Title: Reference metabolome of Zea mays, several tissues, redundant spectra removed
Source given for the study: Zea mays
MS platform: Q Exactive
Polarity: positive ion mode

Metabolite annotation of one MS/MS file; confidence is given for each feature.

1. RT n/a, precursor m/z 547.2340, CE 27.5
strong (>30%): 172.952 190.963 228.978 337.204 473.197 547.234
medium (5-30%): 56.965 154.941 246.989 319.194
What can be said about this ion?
Unknown.

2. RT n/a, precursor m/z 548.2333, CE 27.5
strong (>30%): 119.049 [C8H7O+] 147.044 [C9H7O2+] 175.039 [C10H7O3+] 207.065 [C11H11O4+]
medium (5-30%): 91.054 [C7H7+] 145.028 [C9H5O2+] 146.060 177.054 [C10H9O3+] 301.069 [C16H13O6+]
weak (<5%): 162.054 [C9H8NO2+]
Identity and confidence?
Ion C24H38NO13+, likely [M+NH4]+ of C24H34O13; structure open. Estimated probability 0.95.

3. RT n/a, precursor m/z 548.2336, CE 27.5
strong (>30%): 119.049 [C8H7O+] 147.044 [C9H7O2+] 175.039 [C10H7O3+] 207.065 [C11H11O4+]
medium (5-30%): 81.033 [C5H5O+] 91.054 [C7H7+] 369.117 [C17H21O9+ (loss of C7H17NO4)]
weak (<5%): 146.060 157.040 179.071 [C10H11O3+]
What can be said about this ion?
Ion C24H38NO13+, likely [M+NH4]+ of C24H34O13; structure open. Estimated probability 0.95.

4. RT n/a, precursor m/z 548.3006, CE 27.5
strong (>30%): 119.085 [C9H11+]
medium (5-30%): 69.034 [C4H5O+] 91.054 [C7H7+] 133.065 [C9H9O+]
weak (<5%): 83.049 [C5H7O+] 85.028 107.085 [C8H11+] 135.080 263.127 531.274
Which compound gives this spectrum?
The ion is best explained as C33H42NO6+.

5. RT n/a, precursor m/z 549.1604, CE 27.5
strong (>30%): 121.028 [C7H5O2+] 295.059 [C17H11O5+] 307.059 [C18H11O5+] 321.075 [C19H13O5+] 325.070 [C18H13O6+] 337.070 [C19H13O6+] 349.070 391.080 495.128 [C26H23O10+ (loss of 3 H2O)] 513.139 [C26H25O11+ (loss of 2 H2O)]
Which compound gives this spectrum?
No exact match. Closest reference: Vicenin 2, O=c1cc(-c2ccc(O)cc2)oc2c(C3OC(CO)C(O)C(O)C3O)c(O)c(C3OC(CO)C(O)C(O)C3O)c(O)c12 ([M+H]+ 595.1657), shifted by -46.0055 (-CH2O2). 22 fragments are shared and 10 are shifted. Formula C26H28O13, [M+H]+. The formula is firmer than the structure.

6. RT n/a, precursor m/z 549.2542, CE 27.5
strong (>30%): 85.028 [C4H5O2+] 123.117 [C9H15+] 147.117 [C11H15+] 207.138 [C13H19O2+]
medium (5-30%): 95.085 [C7H11+] 97.028 [C5H5O2+] 105.070 [C8H9+] 119.085 [C9H11+] 177.055 [C10H9O3+] 189.127 [C13H17O+]
Identity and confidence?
Formula C25H40O13 ([M+H]+), rings plus double bonds: 6. No structure assigned.

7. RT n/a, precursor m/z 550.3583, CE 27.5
strong (>30%): 55.055 [C4H7+] 67.054 [C5H7+] 69.070 [C5H9+] 81.070 [C6H9+] 83.085 [C6H11+] 95.085 [C7H11+] 121.101 [C9H13+] 135.117 [C10H15+] 265.252 [C18H33O+] 339.289 [C21H39O3+]
Annotation?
Ion C27H52NO10+, likely [M+NH4]+ of C27H48O10; structure open. Estimated probability 1.00.
Possible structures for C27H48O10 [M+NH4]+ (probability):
- CCCCCCCCC=CCCCCCCCC(=O)OCC(O)COC1OC(C(=O)O)C(O)C(O)C1O (in silico): 0.12
- CCCCCCCCC=CCCCCCCCC(=O)OCC(CO)OC1OC(C(=O)O)C(O)C(O)C1O (in silico): 0.04
- none of these: 0.84

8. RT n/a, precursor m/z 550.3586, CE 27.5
strong (>30%): 55.055 [C4H7+] 67.054 [C5H7+] 69.070 [C5H9+] 81.070 [C6H9+] 83.085 [C6H11+] 95.085 [C7H11+] 121.101 [C9H13+] 135.117 [C10H15+] 265.252 [C18H33O+] 339.289 [C21H39O3+]
Which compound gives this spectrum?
Ion C27H52NO10+, likely [M+NH4]+ of C27H48O10; structure open. Estimated probability 0.99.
Possible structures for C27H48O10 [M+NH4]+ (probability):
- CCCCCCCCC=CCCCCCCCC(=O)OCC(O)COC1OC(C(=O)O)C(O)C(O)C1O (in silico): 0.12
- CCCCCCCCC=CCCCCCCCC(=O)OCC(CO)OC1OC(C(=O)O)C(O)C(O)C1O (in silico): 0.04
- none of these: 0.84

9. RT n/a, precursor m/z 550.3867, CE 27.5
strong (>30%): 86.096 [C5H12N+] 125.000 [C2H6O4P+] 184.073 [C5H15NO4P+]
medium (5-30%): 60.081 [C3H10N+]
weak (<5%): 71.073 98.984 [H4O4P+] 104.107 [C5H14NO+] 550.386 [C28H57NO7P+ (precursor)]
Annotation?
Lipid: LPC 20:1 (C28H56NO7P, [M+H]+).

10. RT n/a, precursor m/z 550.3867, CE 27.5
strong (>30%): 86.096 [C5H12N+] 125.000 [C2H6O4P+] 184.073 [C5H15NO4P+]
medium (5-30%): 60.081 [C3H10N+] 550.385 [C28H57NO7P+ (precursor)]
weak (<5%): 71.073 98.984 104.107
What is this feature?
[M+H]+ of LPC 20:1, C28H56NO7P (rule-based lipid annotation).

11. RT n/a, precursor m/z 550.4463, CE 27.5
strong (>30%): 256.263 [C16H34NO+] 550.446 [C33H60NO5+ (precursor)]
medium (5-30%): 57.070 [C4H9+] 70.065 [C4H8N+] 88.076 [C4H10NO+] 99.044 [C5H7O2+] 102.091 [C5H12NO+] 128.047 175.111 [C12H15O+] 321.205 [C19H29O4+]
Identity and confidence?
Tentative composition C33H60NO5+. Estimated probability 0.54.

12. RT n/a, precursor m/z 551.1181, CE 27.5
strong (>30%): 149.023 [C8H5O3+] 193.049 [C10H9O4+]
medium (5-30%): 65.039 [C5H5+] 385.091 [C20H17O8+ (loss of C8H6O4)]
weak (<5%): 121.028 139.039 [C7H7O3+] 145.029 194.053 341.065 533.106
Identity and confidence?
Ion formula C28H23O12+; adduct and structure open. Class: Carboxylic acids and derivatives. Estimated probability 0.99.

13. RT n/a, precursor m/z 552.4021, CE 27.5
strong (>30%): 86.096 [C5H12N+] 104.107 [C5H14NO+] 125.000 [C2H6O4P+] 184.073 [C5H15NO4P+] 552.401 [C28H59NO7P+ (precursor)]
medium (5-30%): 57.070 [C4H9+] 60.081 [C3H10N+] 71.073
weak (<5%): 98.984 [H4O4P+] 534.389
Identity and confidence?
Level 3: LPC 20:0 | C28H58NO7P | [M+H]+.

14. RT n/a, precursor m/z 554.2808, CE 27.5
strong (>30%): 79.054 [C6H7+] 85.028 [C4H5O2+] 93.070 [C7H9+] 135.117 [C10H15+] 195.138 [C12H19O2+]
medium (5-30%): 69.033 [C4H5O+] 97.028 [C5H5O2+] 125.059 [C7H9O2+] 127.039 [C6H7O3+] 145.049 [C6H9O4+]
What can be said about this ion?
Ion C24H44NO13+, likely [M+NH4]+ of C24H40O13; structure open. Estimated probability 0.99.
Possible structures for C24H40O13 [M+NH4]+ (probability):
- CCC=CCC1C(CC(=O)O)CCC1OC1OC(CO)C(O)C(O)C1OC1OC(CO)C(O)C(O)C1O (in silico): 0.10
- CCC=CCC1C(CC(=O)O)CCC1OC1OC(COC2OC(CO)C(O)C(O)C2O)C(O)C(O)C1O (in silico): 0.04
- CCC=CCC1C(CC(=O)O)CCC1OC1OC(CO)C(OC2OC(CO)C(O)C(O)C2O)C(O)C1O (in silico): 0.04
- none of these: 0.82

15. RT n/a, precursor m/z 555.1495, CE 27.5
strong (>30%): 255.065 [C15H11O4+] 299.055 [C16H11O6+] 315.049 [C16H11O7+] 329.065 [C17H13O7+] 331.080 [C17H15O7+] 555.149 [C28H27O12+ (precursor)]
medium (5-30%): 181.049 [C9H9O4+] 256.072 [C15H12O4+•] 284.067 [C16H12O5+•] 287.054 [C15H11O6+]
Identity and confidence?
Ion C28H27O12+, likely [M+H]+ of C28H26O12; structure open. Estimated probability 0.88.
Possible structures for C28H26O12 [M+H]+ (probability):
- COc1cc(C(=O)C(CO)Oc2c(OC)cc(-c3cc(=O)c4c(O)cc(O)cc4o3)cc2OC)cc(OC)c1O (in silico): 0.20
- none of these: 0.80

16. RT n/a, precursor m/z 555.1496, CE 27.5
strong (>30%): 81.033 [C5H5O+] 109.028 [C6H5O2+] 235.075 [C16H11O2+] 263.070 [C17H11O3+] 323.091 [C19H15O5+] 340.094 [C19H16O6+•]
medium (5-30%): 127.039 [C6H7O3+] 220.052 [C15H8O2+•] 280.072 [C17H12O4+•] 449.122 [C25H21O8+ (loss of C3H6O4)]
Best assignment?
Formula only (level 4): C28H26O12, [M+H]+.

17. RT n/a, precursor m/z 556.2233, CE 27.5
strong (>30%): 85.028 [C4H5O2+] 97.028 [C5H5O2+] 183.065 [C9H11O4+] 185.044 [C8H9O5+] 200.068 [C9H12O5+•] 215.091 [C10H15O5+]
medium (5-30%): 69.033 [C4H5O+] 95.049 [C6H7O+] 123.044 [C7H7O2+] 155.070 [C8H11O3+]
Identity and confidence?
Ion C22H38NO15+, likely [M+NH4]+ of C22H34O15; structure open. Estimated probability 1.00.

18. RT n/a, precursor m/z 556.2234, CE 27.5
strong (>30%): 85.028 [C4H5O2+] 168.041 [C8H8O4+•] 183.065 [C9H11O4+] 215.091 [C10H15O5+]
medium (5-30%): 69.034 [C4H5O+] 97.028 [C5H5O2+] 153.018 [C7H5O4+] 155.070 [C8H11O3+] 185.044 [C8H9O5+] 200.068 [C9H12O5+•]
Best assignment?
Ion C22H38NO15+, likely [M+NH4]+ of C22H34O15; structure open. Estimated probability 1.00.

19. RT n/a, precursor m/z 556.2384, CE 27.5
strong (>30%): 120.081
medium (5-30%): 166.086 [C9H12NO2+]
weak (<5%): 103.054 [C8H7+] 107.049 121.084 131.049 149.023 149.060 167.070 211.096
What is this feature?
Formula only (level 4): ion C26H38NO12+; adduct uncertain.

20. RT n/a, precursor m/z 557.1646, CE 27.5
strong (>30%): 117.033 [C8H5O+] 145.028 [C9H5O2+] 177.054 [C10H9O3+]
medium (5-30%): 81.033 [C5H5O+] 89.038 [C7H5+] 109.028 [C6H5O2+] 127.039 [C6H7O3+] 149.059 [C9H9O2+] 169.049 [C8H9O4+]
weak (<5%): 99.044
What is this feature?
Ion formula C28H29O12+; adduct and structure open. Class: Cinnamic acids and derivatives. Estimated probability 0.91.

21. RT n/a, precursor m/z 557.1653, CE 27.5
strong (>30%): 117.033 [C8H5O+] 145.028 [C9H5O2+] 177.054 [C10H9O3+]
medium (5-30%): 81.033 [C5H5O+] 89.038 [C7H5+] 109.028 [C6H5O2+] 149.060 [C9H9O2+] 169.049 [C8H9O4+]
weak (<5%): 99.044 [C5H7O2+] 127.039 [C6H7O3+]
Identity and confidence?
Ion formula C28H29O12+; adduct and structure open. Class: Cinnamic acids and derivatives. Estimated probability 0.91.

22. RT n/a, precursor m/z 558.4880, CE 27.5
strong (>30%): 94.065 [C6H8N+] 262.252 [C18H32N+]
medium (5-30%): 67.054 [C5H7+] 79.054 [C6H7+] 81.070 [C6H9+] 91.054 [C7H7+] 93.070 [C7H9+] 95.085 [C7H11+] 280.263 [C18H34NO+] 540.477 [C36H62NO2+ (loss of H2O)]
What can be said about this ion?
Ion C36H64NO3+, likely [M+H]+ of C36H63NO3; structure open. Class: Fatty Acyls. Estimated probability 0.91.

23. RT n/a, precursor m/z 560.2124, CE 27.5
strong (>30%): 145.028 [C9H5O2+] 177.054 [C10H9O3+] 222.112 [C12H16NO3+]
medium (5-30%): 117.033 [C8H5O+] 149.060 [C9H9O2+]
weak (<5%): 81.033 89.038 [C7H5+] 135.044 146.032 146.060
Best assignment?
Tentative composition C28H34NO11+. Estimated probability 0.86.

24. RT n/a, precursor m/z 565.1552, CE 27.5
strong (>30%): 121.028 [C7H5O2+] 295.060 [C17H11O5+] 307.060 [C18H11O5+] 321.075 [C19H13O5+] 325.070 [C18H13O6+] 337.070 [C19H13O6+] 349.070 379.080 469.112 [C24H21O10+ (loss of C2H8O4)]
medium (5-30%): 397.091 [C21H17O8+ (loss of C5H12O6)]
Best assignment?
Isoschaftoside, O=c1cc(-c2ccc(O)cc2)oc2c(C3OC(CO)C(O)C(O)C3O)c(O)c(C3OCC(O)C(O)C3O)c(O)c12 or a close isomer (C26H28O14, [M+H]+). Class: Flavonoids. Estimated probability 0.94.
Possible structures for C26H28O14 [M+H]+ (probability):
- Isoschaftoside, O=c1cc(-c2ccc(O)cc2)oc2c(C3OC(CO)C(O)C(O)C3O)c(O)c(C3OCC(O)C(O)C3O)c(O)c12: 0.18
- Schaftoside, O=c1cc(-c2ccc(O)cc2)oc2c(C3OCC(O)C(O)C3O)c(O)c(C3OC(CO)C(O)C(O)C3O)c(O)c12: 0.15
- none of these: 0.67

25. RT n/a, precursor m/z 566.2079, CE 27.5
strong (>30%): 119.049 [C8H7O+] 147.044 [C9H7O2+] 175.039 [C10H7O3+] 207.065 [C11H11O4+]
medium (5-30%): 91.054 [C7H7+] 97.028 [C5H5O2+] 121.028 [C7H5O2+] 151.039 [C8H7O3+] 162.055 [C9H8NO2+] 369.116 [C17H21O9+ (loss of C6H15NO6)]
What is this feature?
Ion C23H36NO15+, likely [M+NH4]+ of C23H32O15; structure open. Class: Cinnamic acids and derivatives. Estimated probability 0.97.

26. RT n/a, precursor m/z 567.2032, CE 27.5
strong (>30%): 166.050 [C8H8NO3+]
medium (5-30%): 85.028 [C4H5O2+] 95.049 [C6H7O+] 110.060 [C6H8NO+] 122.060 [C7H8NO+] 123.044 [C7H7O2+] 138.055 [C7H8NO2+] 162.055 [C9H8NO2+] 194.045 [C9H8NO4+] 226.071 [C10H12NO5+]
Which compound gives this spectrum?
Ion C22H35N2O15+, likely [M+NH4]+ of C22H31NO15; structure open. Class: Benzoxazines. Estimated probability 0.97.
Possible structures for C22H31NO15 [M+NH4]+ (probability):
- COc1ccc2c(c1)OC(OC1OC(CO)C(O)C(OC3OC(CO)C(O)C(O)C3O)C1O)C(=O)N2OC (in silico): 0.07
- COc1ccc2c(c1)OC(OC1OC(COC3OC(CO)C(O)C(O)C3O)C(O)C(O)C1O)C(=O)N2OC (in silico): 0.05
- COc1ccc2c(c1)OC(OC1OC(CO)C(OC3OC(CO)C(O)C(O)C3O)C(O)C1O)C(=O)N2OC (in silico): 0.04
- none of these: 0.84

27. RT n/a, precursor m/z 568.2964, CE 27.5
strong (>30%): 69.034 [C4H5O+] 85.028 [C4H5O2+] 105.070 [C8H9+] 119.085 [C9H11+] 147.117 [C11H15+] 165.127 [C11H17O+] 191.143 [C13H19O+] 209.153 [C13H21O2+]
medium (5-30%): 91.054 [C7H7+] 107.085 [C8H11+]
What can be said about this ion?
Level 4: C25H46NO13+.

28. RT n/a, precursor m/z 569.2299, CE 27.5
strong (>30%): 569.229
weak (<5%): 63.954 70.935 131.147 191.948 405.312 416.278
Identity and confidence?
No confident match or formula.

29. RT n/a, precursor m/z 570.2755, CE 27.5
strong (>30%): 133.101 [C10H13+] 193.122 [C12H17O2+]
medium (5-30%): 85.028 [C4H5O2+] 91.054 [C7H7+] 97.028 [C5H5O2+] 105.070 [C8H9+] 131.085 [C10H11+] 147.116 [C11H15+] 175.112 [C12H15O+] 211.133 [C12H19O3+]
Identity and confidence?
Tentative composition C24H44NO14+. Estimated probability 0.80.

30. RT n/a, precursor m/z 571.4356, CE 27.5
strong (>30%): 67.054 [C5H7+] 79.054 [C6H7+] 81.070 [C6H9+] 89.059 91.054 [C7H7+] 93.070 [C7H9+] 95.085 [C7H11+] 105.070 [C8H9+] 119.085 [C9H11+] 259.205 [C18H27O+]
Annotation?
Ion formula C36H59O5+; adduct and structure open. Estimated probability 0.95.

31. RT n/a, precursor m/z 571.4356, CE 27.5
strong (>30%): 67.054 [C5H7+] 69.070 [C5H9+] 79.054 [C6H7+] 81.070 [C6H9+] 91.054 [C7H7+] 93.070 [C7H9+] 95.085 [C7H11+] 105.070 [C8H9+] 119.085 [C9H11+] 277.216 [C18H29O2+]
What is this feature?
Tentative composition C36H59O5+. Estimated probability 0.77.

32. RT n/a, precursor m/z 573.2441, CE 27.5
strong (>30%): 145.028 [C9H5O2+] 146.060 [C9H8NO+] 147.044 [C9H7O2+] 177.054 [C10H9O3+]
medium (5-30%): 117.033 [C8H5O+] 119.049 [C8H7O+] 149.059 [C9H9O2+] 174.054 [C10H8NO2+] 265.154 [C14H21N2O3+] 573.243 [C29H37N2O10+ (precursor)]
Annotation?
Ion formula C29H37N2O10+; adduct and structure open. Estimated probability 1.00.

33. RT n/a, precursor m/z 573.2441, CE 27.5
strong (>30%): 145.028 [C9H5O2+] 147.044 [C9H7O2+] 177.054 [C10H9O3+]
medium (5-30%): 117.033 [C8H5O+] 119.049 [C8H7O+] 149.060 [C9H9O2+] 235.144 [C13H19N2O2+] 265.154 [C14H21N2O3+] 411.191 [C23H27N2O5+ (loss of C6H10O5)] 427.207 [C20H31N2O8+ (loss of C9H6O2)]
Best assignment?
Ion C29H37N2O10+, likely [M+H]+ of C29H36N2O10; structure open. Estimated probability 0.98.

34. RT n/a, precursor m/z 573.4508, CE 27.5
strong (>30%): 67.054 [C5H7+] 69.070 [C5H9+] 79.054 [C6H7+] 81.070 [C6H9+] 91.054 [C7H7+] 93.070 [C7H9+] 95.085 [C7H11+] 105.070 [C8H9+] 107.085 [C8H11+] 261.221 [C18H29O+]
Which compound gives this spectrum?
Formula only (level 4): ion C36H61O5+; adduct uncertain.

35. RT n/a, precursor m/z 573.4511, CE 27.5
strong (>30%): 55.055 [C4H7+] 67.054 [C5H7+] 79.054 [C6H7+] 81.070 [C6H9+] 91.054 [C7H7+] 93.070 [C7H9+] 95.085 [C7H11+] 105.070 [C8H9+] 107.085 [C8H11+] 131.085 [C10H11+]
What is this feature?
The ion is best explained as C36H61O5+.

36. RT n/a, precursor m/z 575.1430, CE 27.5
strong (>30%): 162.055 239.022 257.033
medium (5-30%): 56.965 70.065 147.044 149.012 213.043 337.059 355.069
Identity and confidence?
Not annotated.

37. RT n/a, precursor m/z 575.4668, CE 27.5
strong (>30%): 55.055 [C4H7+] 67.054 [C5H7+] 69.070 [C5H9+] 79.054 [C6H7+] 81.070 [C6H9+] 83.085 [C6H11+] 93.070 [C7H9+] 95.085 [C7H11+] 277.215 [C18H29O2+]
medium (5-30%): 91.054 [C7H7+]
Best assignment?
Tentative composition C36H63O5+. Estimated probability 0.88.

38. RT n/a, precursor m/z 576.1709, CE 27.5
strong (>30%): 91.054 [C7H7+] 119.049 [C8H7O+] 147.044 [C9H7O2+] 175.039 [C10H7O3+] 207.065 [C11H11O4+]
medium (5-30%): 162.055 [C9H8NO2+]
weak (<5%): 81.033 [C5H5O+] 157.039 179.070 [C10H11O3+] 208.065
What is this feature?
Ion formula C27H30NO13+; adduct and structure open. Estimated probability 0.97.
